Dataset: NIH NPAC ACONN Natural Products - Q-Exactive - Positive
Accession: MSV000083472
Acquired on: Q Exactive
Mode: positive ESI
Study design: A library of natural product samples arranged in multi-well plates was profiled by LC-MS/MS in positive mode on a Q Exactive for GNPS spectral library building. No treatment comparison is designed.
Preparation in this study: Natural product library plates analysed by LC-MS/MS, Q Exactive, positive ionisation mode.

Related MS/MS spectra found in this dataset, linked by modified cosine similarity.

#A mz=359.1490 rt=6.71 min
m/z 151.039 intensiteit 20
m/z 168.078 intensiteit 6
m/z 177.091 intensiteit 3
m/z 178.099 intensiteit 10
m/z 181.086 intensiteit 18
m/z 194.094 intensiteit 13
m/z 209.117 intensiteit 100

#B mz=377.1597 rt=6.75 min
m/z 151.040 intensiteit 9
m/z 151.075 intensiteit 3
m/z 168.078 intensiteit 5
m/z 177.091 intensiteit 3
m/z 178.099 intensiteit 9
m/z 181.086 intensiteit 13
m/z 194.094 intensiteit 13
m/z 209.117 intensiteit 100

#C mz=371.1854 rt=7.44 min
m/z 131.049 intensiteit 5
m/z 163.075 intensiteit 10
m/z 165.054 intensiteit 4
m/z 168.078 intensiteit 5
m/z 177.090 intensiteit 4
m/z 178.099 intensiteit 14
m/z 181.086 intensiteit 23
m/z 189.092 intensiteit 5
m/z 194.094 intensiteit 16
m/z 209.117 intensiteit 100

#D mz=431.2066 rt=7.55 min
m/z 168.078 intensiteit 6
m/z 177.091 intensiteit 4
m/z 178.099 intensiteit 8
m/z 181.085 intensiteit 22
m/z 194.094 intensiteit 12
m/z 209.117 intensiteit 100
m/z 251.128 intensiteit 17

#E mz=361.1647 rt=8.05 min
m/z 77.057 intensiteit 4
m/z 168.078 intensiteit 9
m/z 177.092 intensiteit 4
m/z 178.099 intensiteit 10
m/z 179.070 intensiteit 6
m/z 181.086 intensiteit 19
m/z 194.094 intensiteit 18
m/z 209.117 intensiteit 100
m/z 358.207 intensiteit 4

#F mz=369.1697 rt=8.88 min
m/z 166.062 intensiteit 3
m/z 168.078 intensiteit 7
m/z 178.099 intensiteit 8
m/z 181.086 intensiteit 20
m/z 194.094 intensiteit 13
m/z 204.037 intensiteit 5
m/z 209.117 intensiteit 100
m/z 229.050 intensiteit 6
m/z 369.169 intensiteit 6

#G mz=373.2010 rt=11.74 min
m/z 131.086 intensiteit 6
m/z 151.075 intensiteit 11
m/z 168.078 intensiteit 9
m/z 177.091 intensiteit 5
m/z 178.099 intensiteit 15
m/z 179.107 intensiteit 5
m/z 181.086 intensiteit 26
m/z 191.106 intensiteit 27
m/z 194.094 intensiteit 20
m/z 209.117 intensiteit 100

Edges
B = E +O (15.995)
E = A +H2 (2.016)
D = E +C4H6O (70.042)
D = C +C2H4O2 (60.021)
D = F +C2H6O2 (62.037)
D = G +C2H2O2 (58.006)

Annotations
E: Neutral formula C20H24O6 ([M+H]+); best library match 3-methoxy-4-[1-(3,4,5-trimethoxyphenyl)propan-2-yloxy]benzaldehyde, SMILES COc1cc(C=O)ccc1OC(C)Cc1cc(OC)c(OC)c(OC)c1. Belongs to Benzenoids > Benzene and substituted derivatives.
B: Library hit: 3-methoxy-4-[1-(3,4,5-trimethoxyphenyl)propan-2-yloxy]benzoic acid; C20H24O7; [M+H]+; COc1cc(C(=O)O)ccc1OC(C)Cc1cc(OC)c(OC)c(OC)c1. Compound class: Benzenoids > Benzene and substituted derivatives.
A: Ion formula C20H23O6+; adduct and structure open. Likely class: Benzene and substituted derivatives.
D: C24H31O7+; most likely C24H30O7 as [M+H]+. No structure assigned. Likely class: Benzene and substituted derivatives.
C: C22H27O5+; most likely C22H26O5 as [M+H]+. No structure assigned. Likely class: Benzene and substituted derivatives.
F: Main product ions: 209.117 C12H17O3+, 181.086 C10H13O3+. Best ion formula, uncertain: C22H25O5+. Confidence 0.85.
G: Peaks explained: 209.117 C12H17O3+, 181.086 C10H13O3+, 177.091 C11H13O2+, 151.075 C9H11O2+. C22H28O5, [M+H]+: C=CCc1ccc(OC(C)Cc2cc(OC)c(OC)c(OC)c2)c(OC)c1 or an isomer (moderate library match). Belongs to Benzene and substituted derivatives.
